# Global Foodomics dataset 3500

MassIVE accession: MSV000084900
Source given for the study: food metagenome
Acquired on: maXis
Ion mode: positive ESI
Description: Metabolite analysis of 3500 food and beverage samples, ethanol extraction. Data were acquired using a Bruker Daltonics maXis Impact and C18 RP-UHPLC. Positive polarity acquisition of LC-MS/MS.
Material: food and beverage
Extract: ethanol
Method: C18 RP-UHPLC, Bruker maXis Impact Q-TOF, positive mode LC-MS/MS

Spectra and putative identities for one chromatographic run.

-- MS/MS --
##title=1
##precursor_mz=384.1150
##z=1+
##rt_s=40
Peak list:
384.115 | 0.042 <precursor>
253.076 | 0.110
252.073 | 1.000 <C9H10N5O4+ from *n1cnc2c(NC(CC(=O)O)C(=O)O)ncnc21>
234.063 | 0.172 <C11H10N2O4+•>
220.115 | 0.049
206.067 | 0.121
203.052 | 0.060
192.051 | 0.123
188.056 | 0.108
162.079 | 0.147 <C9H10N2O+•>
136.063 | 0.120 <C7H8N2O+•>
Call: [M+H]+, C14H17N5O8, O=C(O)CC(Nc1ncnc2c1ncn2C1OC(CO)C(O)C1O)C(=O)O, S-N6-succinyladenosine [level 2]. Belongs to Nucleosides, nucleotides, and analogues / Purine nucleosides.

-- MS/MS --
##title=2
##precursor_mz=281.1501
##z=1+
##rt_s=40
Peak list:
156.074 | 0.043
147.045 | 0.066
137.080 | 0.117
136.076 | 1.000 <C8H10NO+>
129.102 | 0.063 <C6H13N2O+>
120.082 | 0.080 <C8H10N+>
119.049 | 0.194 <C8H7O+>
116.070 | 0.044 <C5H10NO2+>
91.054 | 0.109 <C7H7+>
Call: [M+H]+ of C14H20N2O4. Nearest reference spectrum Tyrosyl-Valine, O=C(O)C(NC(=O)C(N)Cc1ccc(O)cc1)C(C)C; the fit is partial, so an isomer is as likely. Belongs to Organic acids and derivatives > Carboxylic acids and derivatives.

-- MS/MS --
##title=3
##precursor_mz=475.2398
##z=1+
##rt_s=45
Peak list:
342.126 | 0.061
248.131 | 0.102
247.128 | 0.459 <C10H19N2O5+>
231.097 | 0.191 <C9H15N2O5+>
230.121 | 0.106
229.119 | 0.499 <C10H17N2O4+>
215.140 | 0.092
211.108 | 0.159 <C10H15N2O3+>
203.056 | 0.063
202.128 | 0.274
201.123 | 1.000 <C9H17N2O3+>
183.111 | 0.335
167.082 | 0.060 <C8H11N2O2+>
148.058 | 0.291
130.051 | 0.081
129.068 | 0.070
102.055 | 0.102 <C4H8NO2+>
72.081 | 0.117 <C4H10N+>
Call: C20H35N4O9+; most likely C20H34N4O9 as [M+H]+. No structure assigned.

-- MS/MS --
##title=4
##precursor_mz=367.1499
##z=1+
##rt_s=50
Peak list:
332.112 | 0.240 <C17H18NO6+ (loss of H2O + NH3)>
303.135 | 0.107 <C16H19N2O4+ (loss of CH2O2 + H2O)>
276.124 | 0.158 <C15H18NO4+ (loss of C2H5NO3)>
258.113 | 0.120 <C15H16NO3+>
230.099 | 0.088
229.096 | 0.276 <C10H15NO5+•>
218.070 | 0.107
216.121 | 0.107
189.073 | 0.112
188.070 | 1.000 <C11H10NO2+>
183.090 | 0.114 <C9H13NO3+•>
170.060 | 0.106 <C11H8NO+>
156.081 | 0.242 <C11H10N+>
147.064 | 0.092
146.060 | 0.562 <C9H8NO+>
144.081 | 0.347 <C10H10N+>
132.080 | 0.154 <C9H10N+>
130.065 | 0.230 <C9H8N+>
Call: C17H22N2O7, [M+H]+: 1-beta-D-Glucopyranosyl-L-tryptophan or an isomer (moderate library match). NC(Cc1cn(C2OC(CO)C(O)C(O)C2O)c2ccccc12)C(=O)O

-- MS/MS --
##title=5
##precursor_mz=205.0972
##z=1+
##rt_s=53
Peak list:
188.071 | 0.185 <C11H10NO2+ (loss of NH3)>
170.059 | 0.168 <C11H8NO+ (loss of H2O + NH3)>
159.092 | 0.159 <C10H11N2+ tryptophan immonium>
155.060 | 0.048
147.063 | 0.065
146.060 | 1.000 <C9H8NO+ (loss of C2H5NO)>
144.080 | 0.458 <C10H10N+ (loss of CH3NO2)>
143.073 | 0.441 <C10H9N+•>
142.065 | 0.236 <C10H8N+ (loss of CH5NO2)>
132.081 | 0.292 <C9H10N+ from *Cc1c[nH]c2ccccc12>
130.065 | 0.176 <C9H8N+ indolylmethyl (quinolinium)>
119.069 | 0.054
118.065 | 0.851 <C8H8N+ from *c1c[nH]c2ccccc12>
117.059 | 0.117
115.055 | 0.144 <C9H7+ (loss of C2H6N2O2)>
91.055 | 0.053 <C7H7+>
Call: Level 2: Tryptophan | C11H12N2O2 | [M+H]+ | NC(Cc1c[nH]c2ccccc12)C(=O)O

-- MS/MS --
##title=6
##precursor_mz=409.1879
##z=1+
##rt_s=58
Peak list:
205.098 | 0.225 <C11H13N2O2+>
189.074 | 0.109
188.070 | 1.000 <C11H10NO2+>
159.092 | 0.058 <C10H11N2+>
146.059 | 0.163 <C9H8NO+>
144.080 | 0.053
Call: The ion is C22H25N4O4+. Class: Indoles and derivatives.
Possible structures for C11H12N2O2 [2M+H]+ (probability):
  Tryptophan, NC(Cc1c[nH]c2ccccc12)C(=O)O (30%)
  something else (70%)

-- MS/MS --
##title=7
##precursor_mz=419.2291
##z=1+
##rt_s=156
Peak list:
220.150 | 0.048
219.147 | 0.187
174.089 | 0.045
173.092 | 1.000 <C7H13N2O3+>
121.087 | 0.056
120.081 | 0.604 <C8H10N+>
70.066 | 0.188 <C4H8N+>
Call: C21H31N4O5+; most likely C21H30N4O5 as [M+H]+. No structure assigned.
Possible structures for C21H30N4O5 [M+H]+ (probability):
  CC(C)C(NC(=O)C(N)Cc1ccccc1)C(=O)N1CCCC1C(=O)NCC(=O)O (in silico) (14%)
  something else (86%)

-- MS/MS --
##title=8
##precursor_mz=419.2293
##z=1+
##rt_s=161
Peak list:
219.148 | 0.131
174.095 | 0.088
173.092 | 1.000 <C7H13N2O3+>
120.081 | 0.443 <C8H10N+>
Call: C21H31N4O5+; most likely C21H30N4O5 as [M+H]+. No structure assigned.
Possible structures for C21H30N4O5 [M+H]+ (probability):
  CC(C)C(NC(=O)C(N)Cc1ccccc1)C(=O)N1CCCC1C(=O)NCC(=O)O (in silico) (14%)
  something else (86%)
